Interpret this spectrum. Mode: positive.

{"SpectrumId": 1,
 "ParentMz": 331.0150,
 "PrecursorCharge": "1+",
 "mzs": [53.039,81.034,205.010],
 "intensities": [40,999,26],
 "ann": ["","C5H5O+",""]}
-> Likely formula C12H11ClN2O5S ([M+H]+, ion C12H12ClN2O5S+). Class: Benzene and substituted derivatives.
